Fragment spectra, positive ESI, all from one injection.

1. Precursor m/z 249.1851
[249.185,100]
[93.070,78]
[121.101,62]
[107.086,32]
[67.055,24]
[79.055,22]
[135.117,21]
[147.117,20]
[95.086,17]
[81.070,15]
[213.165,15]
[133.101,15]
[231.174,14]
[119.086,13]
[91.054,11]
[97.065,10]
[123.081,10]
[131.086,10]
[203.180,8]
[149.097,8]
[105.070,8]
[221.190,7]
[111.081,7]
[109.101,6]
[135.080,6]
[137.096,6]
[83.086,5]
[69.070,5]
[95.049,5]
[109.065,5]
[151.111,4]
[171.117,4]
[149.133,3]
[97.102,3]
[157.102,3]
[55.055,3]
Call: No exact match. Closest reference: FA 18:3;O ([M+H-H2O]+ 277.2162), shifted by -28.0313 (-C2H4). That gives C16H25O2+. The scaffold is a hypothesis. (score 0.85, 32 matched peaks). Elutes at 10.5 min.
Peak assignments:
  m/z 55.055 C4H7+
  m/z 67.055 C5H7+
  m/z 69.070 C5H9+
  m/z 79.055 C6H7+
  m/z 81.070 C6H9+
  m/z 83.086 C6H11+
  m/z 91.054 C7H7+
  m/z 93.070 C7H9+
  m/z 95.049 C6H7O+
  m/z 95.086 C7H11+
  m/z 97.065 C6H9O+
  m/z 97.102 C7H13+
  m/z 105.070 C8H9+
  m/z 107.086 C8H11+
  m/z 109.065 C7H9O+
  m/z 109.101 C8H13+
  m/z 111.081 C7H11O+
  m/z 119.086 C9H11+
  m/z 131.086 C10H11+
  m/z 133.101 C10H13+
  m/z 135.117 C10H15+
  m/z 137.096 C9H13O+
  m/z 147.117 C11H15+
  m/z 149.097 C10H13O+
  m/z 149.133 C11H17+
  m/z 171.117 C13H15+ loss of C3H10O2
  m/z 213.165 C16H21+ loss of 2 H2O
  m/z 231.174 C16H23O+ loss of H2O
  m/z 249.185 C16H25O2+ precursor

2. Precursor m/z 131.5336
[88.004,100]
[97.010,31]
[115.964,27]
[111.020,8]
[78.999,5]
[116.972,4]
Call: Not annotated. Elutes at 10.5 min.

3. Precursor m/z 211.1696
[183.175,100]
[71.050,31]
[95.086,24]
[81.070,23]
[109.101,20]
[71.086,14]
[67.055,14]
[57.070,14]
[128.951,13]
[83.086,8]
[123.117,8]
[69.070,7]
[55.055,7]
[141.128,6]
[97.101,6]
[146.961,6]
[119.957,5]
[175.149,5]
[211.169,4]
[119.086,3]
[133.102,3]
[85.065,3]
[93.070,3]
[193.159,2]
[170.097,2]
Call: Composition C13H23O2+; not identified further. Elutes at 10.5 min.
Peak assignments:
  m/z 55.055 C4H7+
  m/z 57.070 C4H9+
  m/z 67.055 C5H7+
  m/z 69.070 C5H9+
  m/z 71.050 C4H7O+
  m/z 71.086 C5H11+
  m/z 81.070 C6H9+
  m/z 83.086 C6H11+
  m/z 95.086 C7H11+
  m/z 97.101 C7H13+
  m/z 109.101 C8H13+
  m/z 123.117 C9H15+ loss of C4H8O2
  m/z 141.128 C9H17O+ loss of C4H6O
  m/z 175.149 C13H19+ loss of 2 H2O
  m/z 183.175 C12H23O+ loss of CO
  m/z 211.169 C13H23O2+ precursor

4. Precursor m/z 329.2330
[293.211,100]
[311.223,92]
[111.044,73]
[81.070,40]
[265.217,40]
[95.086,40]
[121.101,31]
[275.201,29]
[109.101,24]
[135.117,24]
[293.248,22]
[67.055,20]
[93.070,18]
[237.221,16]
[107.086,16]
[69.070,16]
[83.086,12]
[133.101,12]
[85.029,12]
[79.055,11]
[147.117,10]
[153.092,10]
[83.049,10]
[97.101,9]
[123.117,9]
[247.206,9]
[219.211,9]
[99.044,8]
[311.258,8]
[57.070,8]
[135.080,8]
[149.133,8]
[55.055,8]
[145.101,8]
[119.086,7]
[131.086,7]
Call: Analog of Nephromopsic acid (CCCCCCCCCCCCCC1OC(=O)C(C)C1C(=O)O); mass difference +1.9793, +O -CH2. Likely C18H32O5, observed as [M+H]+. The scaffold is a hypothesis. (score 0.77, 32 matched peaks). Elutes at 10.6 min.
Peak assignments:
  m/z 55.055 C4H7+
  m/z 57.070 C4H9+
  m/z 67.055 C5H7+
  m/z 69.070 C5H9+
  m/z 79.055 C6H7+
  m/z 81.070 C6H9+
  m/z 83.049 C5H7O+
  m/z 83.086 C6H11+
  m/z 93.070 C7H9+
  m/z 95.086 C7H11+
  m/z 97.101 C7H13+
  m/z 99.044 C5H7O2+
  m/z 107.086 C8H11+
  m/z 109.101 C8H13+
  m/z 111.044 C6H7O2+
  m/z 119.086 C9H11+
  m/z 123.117 C9H15+
  m/z 133.101 C10H13+
  m/z 135.080 C9H11O+
  m/z 135.117 C10H15+
  m/z 147.117 C11H15+
  m/z 247.206 C17H27O+ loss of CH6O4
  m/z 265.217 C17H29O2+ loss of CH2O2 + H2O
  m/z 275.201 C18H27O2+ loss of 3 H2O
  m/z 293.211 C18H29O3+ loss of 2 H2O
  m/z 311.223 C18H31O4+ loss of H2O

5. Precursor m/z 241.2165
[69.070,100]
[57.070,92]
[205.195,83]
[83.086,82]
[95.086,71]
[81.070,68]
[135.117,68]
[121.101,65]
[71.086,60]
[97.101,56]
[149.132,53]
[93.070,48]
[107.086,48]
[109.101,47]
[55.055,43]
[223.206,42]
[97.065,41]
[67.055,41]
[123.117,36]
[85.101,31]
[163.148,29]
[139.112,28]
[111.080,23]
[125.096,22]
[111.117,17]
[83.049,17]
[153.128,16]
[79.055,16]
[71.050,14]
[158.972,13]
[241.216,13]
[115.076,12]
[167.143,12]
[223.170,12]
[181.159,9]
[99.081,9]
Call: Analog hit: 16-hydroxypalmitic acid | O=C(O)CCCCCCCCCCCCCCCO | [M+H-H2O]+ | delta -14.0157 | -CH2. Ion formula C15H29O2+. Elutes at 10.6 min.
Peak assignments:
  m/z 55.055 C4H7+
  m/z 57.070 C4H9+
  m/z 67.055 C5H7+
  m/z 69.070 C5H9+
  m/z 71.050 C4H7O+
  m/z 71.086 C5H11+
  m/z 79.055 C6H7+
  m/z 81.070 C6H9+
  m/z 83.049 C5H7O+
  m/z 83.086 C6H11+
  m/z 85.101 C6H13+
  m/z 93.070 C7H9+
  m/z 95.086 C7H11+
  m/z 97.065 C6H9O+
  m/z 97.101 C7H13+
  m/z 99.081 C6H11O+
  m/z 107.086 C8H11+
  m/z 109.101 C8H13+
  m/z 111.080 C7H11O+
  m/z 111.117 C8H15+
  m/z 115.076 C6H11O2+
  m/z 123.117 C9H15+
  m/z 125.096 C8H13O+
  m/z 139.112 C9H15O+
  m/z 153.128 C10H17O+ loss of C5H12O
  m/z 163.148 C12H19+ loss of C3H10O2
  m/z 167.143 C11H19O+ loss of C4H10O
  m/z 181.159 C12H21O+ loss of C3H8O
  m/z 205.195 C15H25+ loss of 2 H2O
  m/z 223.206 C15H27O+ loss of H2O
  m/z 241.216 C15H29O2+ precursor

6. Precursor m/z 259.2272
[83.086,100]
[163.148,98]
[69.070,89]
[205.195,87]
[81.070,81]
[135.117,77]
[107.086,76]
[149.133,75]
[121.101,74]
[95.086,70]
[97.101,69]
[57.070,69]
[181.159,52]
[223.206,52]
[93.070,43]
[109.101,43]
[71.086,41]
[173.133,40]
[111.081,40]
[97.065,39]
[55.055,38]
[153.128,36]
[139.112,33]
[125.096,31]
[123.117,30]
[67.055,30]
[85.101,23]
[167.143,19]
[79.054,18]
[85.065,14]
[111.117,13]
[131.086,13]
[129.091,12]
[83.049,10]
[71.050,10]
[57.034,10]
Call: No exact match. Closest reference: 16-hydroxypalmitic acid, O=C(O)CCCCCCCCCCCCCCCO ([M+H]+ 273.2424), shifted by -14.0157 (-CH2). That gives C15H30O3 ([M+H]+). Suggests one CH2 fewer (demethylated form or lower homolog). The link is tentative. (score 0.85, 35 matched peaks). Elutes at 10.7 min.
Peak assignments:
  m/z 55.055 C4H7+
  m/z 57.070 C4H9+
  m/z 67.055 C5H7+
  m/z 69.070 C5H9+
  m/z 71.050 C4H7O+
  m/z 71.086 C5H11+
  m/z 79.054 C6H7+
  m/z 81.070 C6H9+
  m/z 83.049 C5H7O+
  m/z 83.086 C6H11+
  m/z 85.065 C5H9O+
  m/z 85.101 C6H13+
  m/z 93.070 C7H9+
  m/z 95.086 C7H11+
  m/z 97.065 C6H9O+
  m/z 97.101 C7H13+
  m/z 107.086 C8H11+
  m/z 109.101 C8H13+
  m/z 111.081 C7H11O+
  m/z 111.117 C8H15+
  m/z 123.117 C9H15+
  m/z 125.096 C8H13O+
  m/z 129.091 C7H13O2+
  m/z 135.117 C10H15+
  m/z 139.112 C9H15O+
  m/z 163.148 C12H19+ loss of C3H12O3
  m/z 181.159 C12H21O+ loss of C3H10O2
  m/z 205.195 C15H25+ loss of 3 H2O
  m/z 223.206 C15H27O+ loss of 2 H2O

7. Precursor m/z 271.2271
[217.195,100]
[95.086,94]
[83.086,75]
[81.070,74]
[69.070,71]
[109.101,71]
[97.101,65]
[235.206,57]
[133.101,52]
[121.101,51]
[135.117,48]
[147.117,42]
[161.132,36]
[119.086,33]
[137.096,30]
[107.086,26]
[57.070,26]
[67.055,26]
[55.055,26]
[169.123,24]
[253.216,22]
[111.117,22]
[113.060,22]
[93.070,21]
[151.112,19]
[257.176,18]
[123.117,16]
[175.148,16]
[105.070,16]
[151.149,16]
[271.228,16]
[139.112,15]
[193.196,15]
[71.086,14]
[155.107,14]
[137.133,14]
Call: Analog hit: 16-hydroxypalmitic acid | O=C(O)CCCCCCCCCCCCCCCO | [M+H]+ | delta -2.0157 | -H2. So [M+H]+ of C16H30O3. Reads as two fewer hydrogens (one more ring or double bond). The formula is firmer than the structure. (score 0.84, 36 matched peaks). Elutes at 10.7 min.
Peak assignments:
  m/z 55.055 C4H7+
  m/z 57.070 C4H9+
  m/z 67.055 C5H7+
  m/z 69.070 C5H9+
  m/z 71.086 C5H11+
  m/z 81.070 C6H9+
  m/z 83.086 C6H11+
  m/z 93.070 C7H9+
  m/z 95.086 C7H11+
  m/z 97.101 C7H13+
  m/z 105.070 C8H9+
  m/z 107.086 C8H11+
  m/z 109.101 C8H13+
  m/z 111.117 C8H15+
  m/z 113.060 C6H9O2+
  m/z 119.086 C9H11+
  m/z 123.117 C9H15+
  m/z 133.101 C10H13+
  m/z 135.117 C10H15+
  m/z 137.096 C9H13O+
  m/z 137.133 C10H17+
  m/z 139.112 C9H15O+
  m/z 147.117 C11H15+
  m/z 155.107 C9H15O2+
  m/z 169.123 C10H17O2+
  m/z 175.148 C13H19+ loss of C3H12O3
  m/z 193.196 C14H25+ loss of C2H6O3
  m/z 217.195 C16H25+ loss of 3 H2O
  m/z 235.206 C16H27O+ loss of 2 H2O
  m/z 253.216 C16H29O2+ loss of H2O
  m/z 271.228 C16H31O3+ precursor

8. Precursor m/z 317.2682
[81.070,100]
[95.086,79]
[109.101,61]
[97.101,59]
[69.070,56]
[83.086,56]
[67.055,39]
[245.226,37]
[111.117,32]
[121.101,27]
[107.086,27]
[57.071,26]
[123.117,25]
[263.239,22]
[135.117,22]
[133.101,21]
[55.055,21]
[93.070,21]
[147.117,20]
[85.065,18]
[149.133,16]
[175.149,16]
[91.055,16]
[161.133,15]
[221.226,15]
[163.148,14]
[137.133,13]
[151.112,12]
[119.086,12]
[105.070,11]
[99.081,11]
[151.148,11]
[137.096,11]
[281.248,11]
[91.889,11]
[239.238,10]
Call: Likely formula C18H36O4 ([M+H]+, ion C18H37O4+). Class: Fatty Acyls. Elutes at 10.7 min.
Ranked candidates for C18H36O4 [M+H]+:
  2,4-dihydroxyhexadecyl acetate, CCCCCCCCCCCCC(O)CC(O)COC(C)=O 0.14
  not listed 0.86
Peak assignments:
  m/z 55.055 C4H7+
  m/z 57.071 C4H9+
  m/z 67.055 C5H7+
  m/z 69.070 C5H9+
  m/z 81.070 C6H9+
  m/z 83.086 C6H11+
  m/z 85.065 C5H9O+
  m/z 91.055 C7H7+
  m/z 93.070 C7H9+
  m/z 95.086 C7H11+
  m/z 97.101 C7H13+
  m/z 99.081 C6H11O+
  m/z 105.070 C8H9+
  m/z 107.086 C8H11+
  m/z 109.101 C8H13+
  m/z 111.117 C8H15+
  m/z 119.086 C9H11+
  m/z 123.117 C9H15+
  m/z 133.101 C10H13+
  m/z 135.117 C10H15+
  m/z 137.096 C9H13O+
  m/z 137.133 C10H17+
  m/z 147.117 C11H15+
  m/z 149.133 C11H17+
  m/z 151.112 C10H15O+
  m/z 151.148 C11H19+
  m/z 161.133 C12H17+
  m/z 163.148 C12H19+
  m/z 221.226 C16H29+ loss of C2H8O4
  m/z 239.238 C16H31O+ loss of C2H6O3
  m/z 245.226 C18H29+ loss of H8O4
  m/z 281.248 C18H33O2+ loss of 2 H2O

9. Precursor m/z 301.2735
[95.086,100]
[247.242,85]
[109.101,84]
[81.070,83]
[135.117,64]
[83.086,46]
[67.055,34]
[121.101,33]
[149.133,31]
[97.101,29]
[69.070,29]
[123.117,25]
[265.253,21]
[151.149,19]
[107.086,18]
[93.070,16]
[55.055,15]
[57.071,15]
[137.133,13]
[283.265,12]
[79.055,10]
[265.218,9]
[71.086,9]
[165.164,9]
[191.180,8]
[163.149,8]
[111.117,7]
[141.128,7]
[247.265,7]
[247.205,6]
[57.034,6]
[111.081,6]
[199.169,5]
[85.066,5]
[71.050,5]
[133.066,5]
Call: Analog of MG 18:1; mass difference -56.0262, -C3H4O. Ion C18H37O3+, neutral C18H36O3. Treat the relationship as a lead only. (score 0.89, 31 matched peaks). Elutes at 10.7 min.
Peak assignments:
  m/z 55.055 C4H7+
  m/z 57.034 C3H5O+
  m/z 57.071 C4H9+
  m/z 67.055 C5H7+
  m/z 69.070 C5H9+
  m/z 71.050 C4H7O+
  m/z 71.086 C5H11+
  m/z 79.055 C6H7+
  m/z 81.070 C6H9+
  m/z 83.086 C6H11+
  m/z 85.066 C5H9O+
  m/z 93.070 C7H9+
  m/z 95.086 C7H11+
  m/z 97.101 C7H13+
  m/z 107.086 C8H11+
  m/z 109.101 C8H13+
  m/z 111.081 C7H11O+
  m/z 111.117 C8H15+
  m/z 123.117 C9H15+
  m/z 135.117 C10H15+
  m/z 137.133 C10H17+
  m/z 149.133 C11H17+
  m/z 151.149 C11H19+
  m/z 163.149 C12H19+
  m/z 165.164 C12H21+
  m/z 247.242 C18H31+ loss of 3 H2O
  m/z 265.253 C18H33O+ loss of 2 H2O

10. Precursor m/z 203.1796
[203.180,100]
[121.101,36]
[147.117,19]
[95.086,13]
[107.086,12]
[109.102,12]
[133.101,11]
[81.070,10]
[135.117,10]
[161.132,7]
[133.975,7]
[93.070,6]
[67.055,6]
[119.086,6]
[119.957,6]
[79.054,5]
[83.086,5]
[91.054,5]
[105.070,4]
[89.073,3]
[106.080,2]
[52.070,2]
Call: Composition C15H23+; not identified further. Elutes at 10.7 min.
Peak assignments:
  m/z 67.055 C5H7+
  m/z 79.054 C6H7+
  m/z 81.070 C6H9+
  m/z 83.086 C6H11+
  m/z 91.054 C7H7+
  m/z 93.070 C7H9+
  m/z 95.086 C7H11+
  m/z 105.070 C8H9+ loss of C7H14
  m/z 107.086 C8H11+ loss of C7H12
  m/z 109.102 C8H13+ loss of C7H10
  m/z 119.086 C9H11+ loss of C6H12
  m/z 133.101 C10H13+ loss of C5H10
  m/z 135.117 C10H15+ loss of C5H8
  m/z 147.117 C11H15+ loss of C4H8
  m/z 161.132 C12H17+ loss of C3H6
  m/z 203.180 C15H23+ precursor

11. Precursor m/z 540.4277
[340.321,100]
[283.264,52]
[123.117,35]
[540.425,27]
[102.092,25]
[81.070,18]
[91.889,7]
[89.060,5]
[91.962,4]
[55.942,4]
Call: Likely formula C31H57NO6 ([M+H]+, ion C31H58NO6+). Class: Fatty Acyls. Elutes at 10.8 min.
Ranked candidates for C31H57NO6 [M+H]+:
  CCCCCCCCCCCCCCCC(=O)OCCN1C(C)(C)CC(OC(=O)CCC(=O)O)CC1(C)C (in silico) 0.23
  not listed 0.77
Peak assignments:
  m/z 81.070 C6H9+
  m/z 102.092 C5H12NO+
  m/z 123.117 C9H15+
  m/z 283.264 C18H35O2+
  m/z 340.321 C21H42NO2+
  m/z 540.425 C31H58NO6+ precursor

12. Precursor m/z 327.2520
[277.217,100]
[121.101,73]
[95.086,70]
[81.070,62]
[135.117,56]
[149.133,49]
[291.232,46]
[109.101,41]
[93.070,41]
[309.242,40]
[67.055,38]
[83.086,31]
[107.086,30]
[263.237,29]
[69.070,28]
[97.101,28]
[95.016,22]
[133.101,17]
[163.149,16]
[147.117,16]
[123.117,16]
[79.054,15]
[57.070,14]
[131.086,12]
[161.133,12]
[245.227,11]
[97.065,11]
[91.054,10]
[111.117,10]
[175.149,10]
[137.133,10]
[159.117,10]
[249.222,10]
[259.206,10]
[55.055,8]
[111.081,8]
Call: Likely formula C19H34O4 ([M+H]+, ion C19H35O4+). Class: Fatty Acyls. Elutes at 10.8 min.
Peak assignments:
  m/z 55.055 C4H7+
  m/z 57.070 C4H9+
  m/z 67.055 C5H7+
  m/z 69.070 C5H9+
  m/z 79.054 C6H7+
  m/z 81.070 C6H9+
  m/z 83.086 C6H11+
  m/z 91.054 C7H7+
  m/z 93.070 C7H9+
  m/z 95.086 C7H11+
  m/z 97.065 C6H9O+
  m/z 97.101 C7H13+
  m/z 107.086 C8H11+
  m/z 109.101 C8H13+
  m/z 111.081 C7H11O+
  m/z 111.117 C8H15+
  m/z 123.117 C9H15+
  m/z 131.086 C10H11+
  m/z 133.101 C10H13+
  m/z 135.117 C10H15+
  m/z 137.133 C10H17+
  m/z 147.117 C11H15+
  m/z 149.133 C11H17+
  m/z 159.117 C12H15+
  m/z 161.133 C12H17+
  m/z 163.149 C12H19+
  m/z 175.149 C13H19+
  m/z 245.227 C18H29+ loss of CH6O4
  m/z 249.222 C17H29O+ loss of C2H6O3
  m/z 259.206 C18H27O+ loss of CH8O3
  m/z 263.237 C18H31O+ loss of CH2O2 + H2O
  m/z 277.217 C18H29O2+ loss of CH6O2
  m/z 291.232 C19H31O2+ loss of 2 H2O

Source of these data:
MS platform: Q Exactive
Study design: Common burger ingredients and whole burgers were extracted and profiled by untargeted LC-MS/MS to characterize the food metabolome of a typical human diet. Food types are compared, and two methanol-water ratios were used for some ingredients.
Sample metadata: run type: blank; method: reverse phase C18, positive ESI, Q Exactive
Dataset: Burger ingredients common human diet
